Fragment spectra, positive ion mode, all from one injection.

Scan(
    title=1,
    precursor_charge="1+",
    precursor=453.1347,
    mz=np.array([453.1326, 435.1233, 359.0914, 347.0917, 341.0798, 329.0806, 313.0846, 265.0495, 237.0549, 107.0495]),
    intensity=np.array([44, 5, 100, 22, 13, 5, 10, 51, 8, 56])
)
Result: Level 3: related to the [M+H]+ ion of Pallidol, Oc1ccc(C2c3c(O)cc(O)cc3C3C(c4ccc(O)cc4)c4c(O)cc(O)cc4C23)cc1, with -H2 (-2.0157 Da). That gives C28H20O6 ([M+H]+). Probably two fewer hydrogens (one more ring or double bond); the site is not known. The link is tentative. Eluted at 100 s.
Assigned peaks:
107.0495 C7H7O+
237.0549 C15H9O3+
265.0495 C16H9O4+
347.0917 C21H15O5+
359.0914 C22H15O5+ (C6H6O lost)
453.1326 C28H21O6+ (precursor)

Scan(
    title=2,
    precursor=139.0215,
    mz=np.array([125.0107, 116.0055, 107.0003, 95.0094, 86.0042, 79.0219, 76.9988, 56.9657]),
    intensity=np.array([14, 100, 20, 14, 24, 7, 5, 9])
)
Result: No annotation. Eluted at 103 s.

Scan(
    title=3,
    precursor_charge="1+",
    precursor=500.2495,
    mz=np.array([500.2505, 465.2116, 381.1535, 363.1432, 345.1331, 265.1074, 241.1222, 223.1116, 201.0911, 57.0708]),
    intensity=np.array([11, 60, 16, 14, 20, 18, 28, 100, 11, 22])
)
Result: Unassigned. Eluted at 106 s.

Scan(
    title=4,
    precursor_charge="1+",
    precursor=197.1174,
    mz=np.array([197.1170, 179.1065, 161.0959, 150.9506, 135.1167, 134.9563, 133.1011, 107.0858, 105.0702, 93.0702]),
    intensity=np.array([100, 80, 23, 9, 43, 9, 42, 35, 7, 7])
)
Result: Loliolide, C11H16O3, [M+H]+, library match (level 2). SMILES CC12CC(O)CC(C)(C)C1=CC(=O)O2. Eluted at 106 s.
Assigned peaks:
93.0702 C7H9+
105.0702 C8H9+ (C3H8O3 lost)
107.0858 C8H11+ (C3H6O3 lost)
133.1011 C10H13+ (CH2O2 + H2O lost)
135.1167 C10H15+ (CH2O3 lost)
161.0959 C11H13O+ (2 H2O lost)
179.1065 C11H15O2+ (H2O lost)
197.1170 C11H17O3+ (precursor)

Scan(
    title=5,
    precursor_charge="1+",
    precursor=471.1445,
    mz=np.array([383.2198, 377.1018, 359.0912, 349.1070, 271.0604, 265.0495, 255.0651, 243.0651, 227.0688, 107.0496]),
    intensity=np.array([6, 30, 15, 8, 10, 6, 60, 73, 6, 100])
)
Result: C28H23O7+; most likely C28H22O7 as [M+H]+. No structure assigned. Estimated probability 0.96. Eluted at 109 s.
Assigned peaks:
107.0496 C7H7O+
243.0651 C14H11O4+
255.0651 C15H11O4+
265.0495 C16H9O4+
271.0604 C15H11O5+
349.1070 C21H17O5+
377.1018 C22H17O6+ (C6H6O lost)
Chance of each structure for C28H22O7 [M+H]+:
0.33 Ampelopsin A, Oc1ccc(C2Oc3cc(O)cc4c3C2c2cc(O)cc(O)c2C(c2ccc(O)cc2)C4O)cc1
0.04 Oc1ccc(C(O)C2c3cc(O)cc4c3C(c3cc(O)cc(O)c32)C(c2ccc(O)cc2)O4)cc1
0.03 Oc1ccc(C2OC3c4cc(O)cc(O)c4C2c2cc(O)cc(O)c2C3c2ccc(O)cc2)cc1
0.60 none of these

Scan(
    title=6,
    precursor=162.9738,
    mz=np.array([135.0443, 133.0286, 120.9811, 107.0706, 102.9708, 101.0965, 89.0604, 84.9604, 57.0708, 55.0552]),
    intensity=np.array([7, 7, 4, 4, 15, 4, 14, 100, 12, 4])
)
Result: Not annotated. Eluted at 110 s.

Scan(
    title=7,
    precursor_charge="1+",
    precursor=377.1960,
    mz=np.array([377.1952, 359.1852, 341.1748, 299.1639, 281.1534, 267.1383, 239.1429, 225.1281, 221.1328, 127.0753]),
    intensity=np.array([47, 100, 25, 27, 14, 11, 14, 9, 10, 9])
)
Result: Ion formula C21H29O6+; adduct and structure open. Class: Prenol lipids. Estimated probability 1.00. Eluted at 126 s.
Assigned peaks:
127.0753 C7H11O2+
225.1281 C16H17O+
239.1429 C17H19O+
267.1383 C18H19O2+
341.1748 C21H25O4+ (2 H2O lost)
359.1852 C21H27O5+ (H2O lost)
377.1952 C21H29O6+ (precursor)

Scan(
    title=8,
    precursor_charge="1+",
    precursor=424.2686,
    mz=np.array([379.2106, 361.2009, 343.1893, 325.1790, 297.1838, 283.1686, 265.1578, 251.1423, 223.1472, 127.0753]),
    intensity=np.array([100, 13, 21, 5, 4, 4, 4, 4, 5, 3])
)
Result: Unassigned. Eluted at 129 s.

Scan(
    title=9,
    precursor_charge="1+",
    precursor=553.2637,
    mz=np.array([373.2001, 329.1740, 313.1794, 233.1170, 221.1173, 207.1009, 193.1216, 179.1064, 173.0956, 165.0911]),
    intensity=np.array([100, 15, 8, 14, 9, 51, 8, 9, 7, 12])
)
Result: Unassigned. Eluted at 130 s.

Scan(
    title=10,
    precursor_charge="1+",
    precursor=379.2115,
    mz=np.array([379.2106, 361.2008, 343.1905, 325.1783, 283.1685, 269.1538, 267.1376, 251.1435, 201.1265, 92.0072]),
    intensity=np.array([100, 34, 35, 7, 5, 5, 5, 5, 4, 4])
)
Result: Ion formula C21H31O6+; adduct and structure open. Estimated probability 0.99. Eluted at 132 s.
Assigned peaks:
251.1435 C18H19O+
269.1538 C18H21O2+
343.1905 C21H27O4+ (2 H2O lost)
361.2008 C21H29O5+ (H2O lost)
379.2106 C21H31O6+ (precursor)
Chance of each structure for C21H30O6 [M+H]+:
0.14 6-beta-Hydroxycortisol, CC12CCC(=O)C=C1C(O)CC1C2C(O)CC2(C)C1CCC2(O)C(=O)CO
0.08 Nigakilactone a, COC1=CC(C)C2CC3OC(=O)CC4C(C)C(O)C(O)C(C2(C)C1=O)C34C
0.05 CC(=O)C1CCC2(O)C3=CC(=O)C4CC(O)C(O)CC4(C)C3C(O)CC12C
0.73 none of these

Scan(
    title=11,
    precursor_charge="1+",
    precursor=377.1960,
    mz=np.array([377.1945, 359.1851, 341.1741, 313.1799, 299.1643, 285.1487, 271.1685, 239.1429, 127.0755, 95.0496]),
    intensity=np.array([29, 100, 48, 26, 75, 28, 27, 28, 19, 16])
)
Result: C21H29O6+; most likely C21H28O6 as [M+H]+. No structure assigned. Estimated probability 0.91. Eluted at 132 s.
Assigned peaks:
95.0496 C6H7O+
127.0755 C7H11O2+
239.1429 C17H19O+
285.1487 C18H21O3+ (C3H8O3 lost)
299.1643 C19H23O3+ (C2H6O3 lost)
313.1799 C20H25O3+ (CH2O2 + H2O lost)
359.1851 C21H27O5+ (H2O lost)
377.1945 C21H29O6+ (precursor)
Chance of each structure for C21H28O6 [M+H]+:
0.19 12alpha-Hydroxy-13,18-dehydroparain, C=C1C(O)C(O)C2C3(C)C(=O)C(OC)=CC(C)C3CC3OC(=O)CC1C32C
0.19 picrasin B, COC1=C(C)C2CC(=O)OC3CC4C(C)CC(O)C(=O)C4(C)C(C1=O)C32C
0.05 COC1=CC(C)C2CC3OC(=O)CC4(O)C5(C)OC5CC(C2(C)C1=O)C34C
0.57 none of these

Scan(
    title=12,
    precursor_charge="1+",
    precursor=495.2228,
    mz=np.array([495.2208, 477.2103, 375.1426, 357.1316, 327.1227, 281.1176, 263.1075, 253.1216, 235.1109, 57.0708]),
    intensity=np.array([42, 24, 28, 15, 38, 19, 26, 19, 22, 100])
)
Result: Unassigned. Eluted at 133 s.

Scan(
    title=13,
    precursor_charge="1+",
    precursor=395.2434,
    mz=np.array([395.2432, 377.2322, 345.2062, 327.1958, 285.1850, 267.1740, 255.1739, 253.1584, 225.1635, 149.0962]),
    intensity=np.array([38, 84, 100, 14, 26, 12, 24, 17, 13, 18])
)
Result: Ion formula C22H35O6+; adduct and structure open. Estimated probability 1.00. Eluted at 141 s.
Assigned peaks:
149.0962 C10H13O+
285.1850 C19H25O2+
327.1958 C21H27O3+ (CH8O3 lost)
345.2062 C21H29O4+ (CH6O2 lost)
377.2322 C22H33O5+ (H2O lost)
395.2432 C22H35O6+ (precursor)

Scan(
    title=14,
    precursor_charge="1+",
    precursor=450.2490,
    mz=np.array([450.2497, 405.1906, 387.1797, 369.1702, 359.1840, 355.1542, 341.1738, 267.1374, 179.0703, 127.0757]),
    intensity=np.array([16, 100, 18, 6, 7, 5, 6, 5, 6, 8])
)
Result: Unknown. Eluted at 143 s.

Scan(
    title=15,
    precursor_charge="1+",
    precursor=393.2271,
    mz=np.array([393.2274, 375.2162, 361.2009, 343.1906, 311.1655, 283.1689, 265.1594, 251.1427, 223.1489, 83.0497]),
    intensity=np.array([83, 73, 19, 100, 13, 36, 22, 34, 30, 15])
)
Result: C22H33O6+; most likely C22H32O6 as [M+H]+. No structure assigned. Class: Prenol lipids. Estimated probability 0.93. Eluted at 145 s.
Assigned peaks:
83.0497 C5H7O+
265.1594 C19H21O+
311.1655 C20H23O3+ (C2H10O3 lost)
343.1906 C21H27O4+ (CH6O2 lost)
361.2009 C21H29O5+ (CH4O lost)
393.2274 C22H33O6+ (precursor)
Chance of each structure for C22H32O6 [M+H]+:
0.23 Nigakilactone B, COC1=CC(C)C2CC3OC(=O)CC4C(C)C(OC)C(O)C(C2(C)C1=O)C34C
0.03 COC1=CC(C)C2CC3OC(O)CC4C(C)C5OCOC5C(C2(C)C1=O)C34C
0.74 none of these

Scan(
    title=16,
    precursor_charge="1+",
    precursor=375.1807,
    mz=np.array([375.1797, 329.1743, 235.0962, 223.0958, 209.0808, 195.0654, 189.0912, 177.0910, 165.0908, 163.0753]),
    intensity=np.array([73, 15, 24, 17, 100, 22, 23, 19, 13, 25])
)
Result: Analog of Quassin (COC1=CC(C)C2CC3OC(=O)CC4C(C)=C(OC)C(=O)C(C2(C)C1=O)C34C); mass difference -14.0157, -CH2. That gives C21H26O6 ([M+H]+). Likely change: one CH2 fewer (demethylated form or lower homolog). Eluted at 150 s.
Assigned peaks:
163.0753 C10H11O2+
165.0908 C10H13O2+
177.0910 C11H13O2+
189.0912 C12H13O2+
195.0654 C10H11O4+
209.0808 C11H13O4+
375.1797 C21H27O6+ (precursor)

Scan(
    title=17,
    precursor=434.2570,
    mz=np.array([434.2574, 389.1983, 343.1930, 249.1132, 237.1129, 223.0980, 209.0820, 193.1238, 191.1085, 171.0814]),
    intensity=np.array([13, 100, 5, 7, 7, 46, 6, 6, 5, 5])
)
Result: Not annotated. Eluted at 154 s.

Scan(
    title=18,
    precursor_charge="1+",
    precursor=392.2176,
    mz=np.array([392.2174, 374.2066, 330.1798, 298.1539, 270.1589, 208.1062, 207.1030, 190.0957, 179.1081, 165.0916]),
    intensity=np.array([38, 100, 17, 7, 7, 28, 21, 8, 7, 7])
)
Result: Not annotated. Eluted at 156 s.

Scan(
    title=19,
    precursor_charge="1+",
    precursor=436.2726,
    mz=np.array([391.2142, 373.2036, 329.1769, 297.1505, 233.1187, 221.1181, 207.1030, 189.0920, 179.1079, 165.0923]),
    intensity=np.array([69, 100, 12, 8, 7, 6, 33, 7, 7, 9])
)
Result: No annotation. Eluted at 156 s.

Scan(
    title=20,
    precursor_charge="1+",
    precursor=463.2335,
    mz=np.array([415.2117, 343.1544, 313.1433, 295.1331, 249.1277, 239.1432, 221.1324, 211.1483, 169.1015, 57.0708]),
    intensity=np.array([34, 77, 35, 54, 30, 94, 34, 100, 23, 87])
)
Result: Ion formula C25H35O8+; adduct and structure open. Estimated probability 1.00. Eluted at 159 s.
Assigned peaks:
57.0708 C4H9+
169.1015 C13H13+
211.1483 C16H19+
221.1324 C17H17+
239.1432 C17H19O+
249.1277 C18H17O+
313.1433 C19H21O4+
343.1544 C20H23O5+
415.2117 C24H31O6+ (CH4O2 lost)

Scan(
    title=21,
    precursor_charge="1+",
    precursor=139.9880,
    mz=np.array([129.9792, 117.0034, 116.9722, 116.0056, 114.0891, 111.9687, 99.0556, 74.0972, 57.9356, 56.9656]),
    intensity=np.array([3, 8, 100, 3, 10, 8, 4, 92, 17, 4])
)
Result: No confident match or formula. Eluted at 188 s.

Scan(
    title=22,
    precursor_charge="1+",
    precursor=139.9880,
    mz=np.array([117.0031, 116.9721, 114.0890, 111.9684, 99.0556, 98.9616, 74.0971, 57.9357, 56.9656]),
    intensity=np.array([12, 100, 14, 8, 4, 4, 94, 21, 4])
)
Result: No confident match or formula. Eluted at 194 s.

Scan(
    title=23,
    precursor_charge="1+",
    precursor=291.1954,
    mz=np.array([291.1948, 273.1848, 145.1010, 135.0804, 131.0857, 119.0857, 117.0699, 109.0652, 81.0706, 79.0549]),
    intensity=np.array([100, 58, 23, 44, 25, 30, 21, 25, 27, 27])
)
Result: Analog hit: FA 18:2;O3 | [M+H-2H2O]+ | delta -2.0157 | -H2. Ion formula C18H27O3+. Treat the relationship as a lead only. Eluted at 196 s.
Assigned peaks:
79.0549 C6H7+
81.0706 C6H9+
109.0652 C7H9O+
117.0699 C9H9+
119.0857 C9H11+
131.0857 C10H11+
135.0804 C9H11O+
145.1010 C11H13+
273.1848 C18H25O2+ (H2O lost)
291.1948 C18H27O3+ (precursor)

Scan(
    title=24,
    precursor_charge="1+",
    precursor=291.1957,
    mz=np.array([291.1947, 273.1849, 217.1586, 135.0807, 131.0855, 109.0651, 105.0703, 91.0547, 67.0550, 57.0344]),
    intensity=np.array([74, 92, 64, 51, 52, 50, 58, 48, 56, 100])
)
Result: Ion formula C18H27O3+; adduct and structure open. Estimated probability 1.00. Eluted at 199 s.
Assigned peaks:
57.0344 C3H5O+
67.0550 C5H7+
91.0547 C7H7+
105.0703 C8H9+
109.0651 C7H9O+
131.0855 C10H11+
135.0807 C9H11O+
217.1586 C15H21O+ (C3H6O2 lost)
273.1849 C18H25O2+ (H2O lost)
291.1947 C18H27O3+ (precursor)

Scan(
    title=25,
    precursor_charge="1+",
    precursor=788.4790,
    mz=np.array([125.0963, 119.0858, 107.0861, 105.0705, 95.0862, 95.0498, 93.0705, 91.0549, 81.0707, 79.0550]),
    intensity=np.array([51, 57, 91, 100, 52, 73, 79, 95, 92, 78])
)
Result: Level 3: related to the [M+NH4]+ ion of 26-(Hexopyranosyloxy)-1,21-dihydroxy-9,19-cyclolanost-24-en-3-yl hexopyranoside, CC(=CCCC(CO)C1CCC2(C)C3CCC4C(C)(C)C(OC5OC(CO)C(O)C(O)C5O)CC(O)C45CC35CCC12C)COC1OC(CO)C(O)C(O)C1O, with -C2H4 (-28.0313 Da). Formula C40H66O14, [M+NH4]+. The formula is firmer than the structure. Eluted at 206 s.
Assigned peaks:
79.0550 C6H7+
81.0707 C6H9+
91.0549 C7H7+
93.0705 C7H9+
95.0498 C6H7O+
95.0862 C7H11+
105.0705 C8H9+
107.0861 C8H11+
119.0858 C9H11+

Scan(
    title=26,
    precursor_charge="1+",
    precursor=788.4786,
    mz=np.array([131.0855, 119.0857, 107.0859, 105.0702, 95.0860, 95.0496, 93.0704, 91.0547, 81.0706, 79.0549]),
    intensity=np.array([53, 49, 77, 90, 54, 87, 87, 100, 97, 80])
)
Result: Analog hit: 26-(Hexopyranosyloxy)-1,21-dihydroxy-9,19-cyclolanost-24-en-3-yl hexopyranoside | CC(=CCCC(CO)C1CCC2(C)C3CCC4C(C)(C)C(OC5OC(CO)C(O)C(O)C5O)CC(O)C45CC35CCC12C)COC1OC(CO)C(O)C(O)C1O | [M+NH4]+ | delta -28.0313 | -C2H4. Ion C40H70NO14+, neutral C40H66O14. The scaffold is a hypothesis. Eluted at 208 s.
Assigned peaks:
79.0549 C6H7+
81.0706 C6H9+
91.0547 C7H7+
93.0704 C7H9+
95.0496 C6H7O+
95.0860 C7H11+
105.0702 C8H9+
107.0859 C8H11+
119.0857 C9H11+
131.0855 C10H11+

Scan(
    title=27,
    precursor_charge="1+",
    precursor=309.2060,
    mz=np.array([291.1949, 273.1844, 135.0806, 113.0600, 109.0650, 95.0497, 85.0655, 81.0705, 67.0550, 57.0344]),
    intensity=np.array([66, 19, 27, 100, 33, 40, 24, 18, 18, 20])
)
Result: Ion formula C18H29O4+; adduct and structure open. Estimated probability 0.97. Eluted at 208 s.
Assigned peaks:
57.0344 C3H5O+
67.0550 C5H7+
81.0705 C6H9+
85.0655 C5H9O+
95.0497 C6H7O+
109.0650 C7H9O+
113.0600 C6H9O2+
135.0806 C9H11O+
Chance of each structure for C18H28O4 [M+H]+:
0.11 9-L1-PhytoP (LMFA02030005), CCC1=C(C=CC(O)CCCCCCCC(=O)O)CCC1=O
0.89 none of these

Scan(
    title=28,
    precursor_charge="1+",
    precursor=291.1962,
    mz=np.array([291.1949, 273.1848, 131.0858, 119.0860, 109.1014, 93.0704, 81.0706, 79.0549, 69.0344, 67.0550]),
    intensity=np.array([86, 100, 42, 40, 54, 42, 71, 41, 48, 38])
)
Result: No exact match. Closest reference: FA 18:2;O3 ([M+H-2H2O]+ 293.2111), shifted by -2.0157 (-H2). Ion formula C18H27O3+. The formula is firmer than the structure. May be an in-source fragment of scan 27. Eluted at 211 s.
Assigned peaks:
67.0550 C5H7+
79.0549 C6H7+
81.0706 C6H9+
93.0704 C7H9+
109.1014 C8H13+
119.0860 C9H11+
131.0858 C10H11+
273.1848 C18H25O2+ (H2O lost)
291.1949 C18H27O3+ (precursor)

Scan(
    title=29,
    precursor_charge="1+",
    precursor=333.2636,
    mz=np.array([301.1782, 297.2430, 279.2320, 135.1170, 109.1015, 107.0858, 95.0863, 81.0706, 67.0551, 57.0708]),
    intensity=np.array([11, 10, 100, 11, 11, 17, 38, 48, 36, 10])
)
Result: C18H37O5+; most likely C18H36O5 as [M+H]+. No structure assigned. Class: Fatty Acyls. Estimated probability 0.94. Eluted at 213 s.
Assigned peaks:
57.0708 C4H9+
67.0551 C5H7+
81.0706 C6H9+
95.0863 C7H11+
107.0858 C8H11+
109.1015 C8H13+
135.1170 C10H15+
279.2320 C18H31O2+ (3 H2O lost)
297.2430 C18H33O3+ (2 H2O lost)
Chance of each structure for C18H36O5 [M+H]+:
0.05 CCCCCC(O)C(O)CC(O)CCCCCCCCC(=O)O (in silico)
0.04 9,10,13-trihydroxystearic acid, CCCCCC(O)CCC(O)C(O)CCCCCCCC(=O)O
0.03 9,12,13-trihydroxyoctadecanoic acid, CCCCCC(O)C(O)CCC(O)CCCCCCCC(=O)O (in silico)
0.88 none of these

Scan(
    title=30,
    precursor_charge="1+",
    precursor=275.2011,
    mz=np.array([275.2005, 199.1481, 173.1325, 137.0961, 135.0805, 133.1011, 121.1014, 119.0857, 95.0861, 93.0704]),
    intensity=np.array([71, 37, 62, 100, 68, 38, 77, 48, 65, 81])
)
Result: Ion formula C18H27O2+; adduct and structure open. Class: Fatty Acyls. Estimated probability 1.00. Eluted at 213 s.
Assigned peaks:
93.0704 C7H9+
95.0861 C7H11+
119.0857 C9H11+
121.1014 C9H13+
133.1011 C10H13+
135.0805 C9H11O+
137.0961 C9H13O+
173.1325 C13H17+
199.1481 C15H19+ (C3H8O2 lost)
275.2005 C18H27O2+ (precursor)

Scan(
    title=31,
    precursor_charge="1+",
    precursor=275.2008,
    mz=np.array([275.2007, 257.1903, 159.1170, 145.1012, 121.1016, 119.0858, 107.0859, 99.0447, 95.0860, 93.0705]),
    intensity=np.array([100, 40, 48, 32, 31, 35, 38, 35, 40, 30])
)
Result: Ion formula C18H27O2+; adduct and structure open. Estimated probability 1.00. Eluted at 216 s.
Assigned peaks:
93.0705 C7H9+
95.0860 C7H11+
99.0447 C5H7O2+
107.0859 C8H11+
119.0858 C9H11+
121.1016 C9H13+
145.1012 C11H13+
159.1170 C12H15+
257.1903 C18H25O+ (H2O lost)
275.2007 C18H27O2+ (precursor)

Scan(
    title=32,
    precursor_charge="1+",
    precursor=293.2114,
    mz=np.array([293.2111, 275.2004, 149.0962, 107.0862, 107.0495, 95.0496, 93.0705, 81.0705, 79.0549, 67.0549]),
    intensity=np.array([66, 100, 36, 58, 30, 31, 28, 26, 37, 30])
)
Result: Ion formula C18H29O3+; adduct and structure open. Class: Fatty Acyls. Estimated probability 1.00. Eluted at 216 s.
Assigned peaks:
67.0549 C5H7+
79.0549 C6H7+
81.0705 C6H9+
93.0705 C7H9+
95.0496 C6H7O+
107.0495 C7H7O+
107.0862 C8H11+
149.0962 C10H13O+
275.2004 C18H27O2+ (H2O lost)
293.2111 C18H29O3+ (precursor)

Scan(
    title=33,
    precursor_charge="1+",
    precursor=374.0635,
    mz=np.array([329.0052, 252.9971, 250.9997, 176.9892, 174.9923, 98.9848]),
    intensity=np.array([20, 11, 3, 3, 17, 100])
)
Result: No annotation. Eluted at 218 s.

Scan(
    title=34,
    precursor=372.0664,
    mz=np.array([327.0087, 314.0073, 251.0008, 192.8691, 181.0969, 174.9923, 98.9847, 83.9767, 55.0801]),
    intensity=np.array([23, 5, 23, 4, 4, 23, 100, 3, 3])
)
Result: Unassigned. Eluted at 218 s.

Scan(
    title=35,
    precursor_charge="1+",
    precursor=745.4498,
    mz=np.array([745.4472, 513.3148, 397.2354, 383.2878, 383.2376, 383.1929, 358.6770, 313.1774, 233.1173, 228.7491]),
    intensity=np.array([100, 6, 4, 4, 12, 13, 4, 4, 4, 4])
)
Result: Unassigned. Eluted at 219 s.

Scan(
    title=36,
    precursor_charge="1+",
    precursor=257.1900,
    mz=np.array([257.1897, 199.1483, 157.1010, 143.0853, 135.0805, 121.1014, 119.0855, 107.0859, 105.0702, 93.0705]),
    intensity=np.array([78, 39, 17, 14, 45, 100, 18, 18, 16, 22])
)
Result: Ion formula C18H25O+; adduct and structure open. Estimated probability 1.00. Eluted at 223 s.
Assigned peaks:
93.0705 C7H9+
105.0702 C8H9+
107.0859 C8H11+
119.0855 C9H11+
121.1014 C9H13+
135.0805 C9H11O+
143.0853 C11H11+
157.1010 C12H13+
199.1483 C15H19+ (C3H6O lost)
257.1897 C18H25O+ (precursor)

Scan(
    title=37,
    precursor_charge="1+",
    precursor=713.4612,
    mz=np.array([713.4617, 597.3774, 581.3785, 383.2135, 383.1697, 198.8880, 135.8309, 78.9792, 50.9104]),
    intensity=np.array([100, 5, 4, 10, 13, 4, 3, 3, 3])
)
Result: No confident match or formula. Eluted at 223 s.

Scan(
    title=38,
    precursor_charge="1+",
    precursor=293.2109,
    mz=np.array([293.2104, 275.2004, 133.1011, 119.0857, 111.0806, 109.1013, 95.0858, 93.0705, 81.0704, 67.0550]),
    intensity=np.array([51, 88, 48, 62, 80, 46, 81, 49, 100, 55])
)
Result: Unknown. Eluted at 226 s.

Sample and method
Organism or sample type: Quassia africana
Acquired on: Q Exactive
Sample: material: leaves; extract: ethyl acetate (100%); method: Q Exactive, reverse phase C18, ESI positive
Data set: sdiv ecometabolomics toydataset
Repository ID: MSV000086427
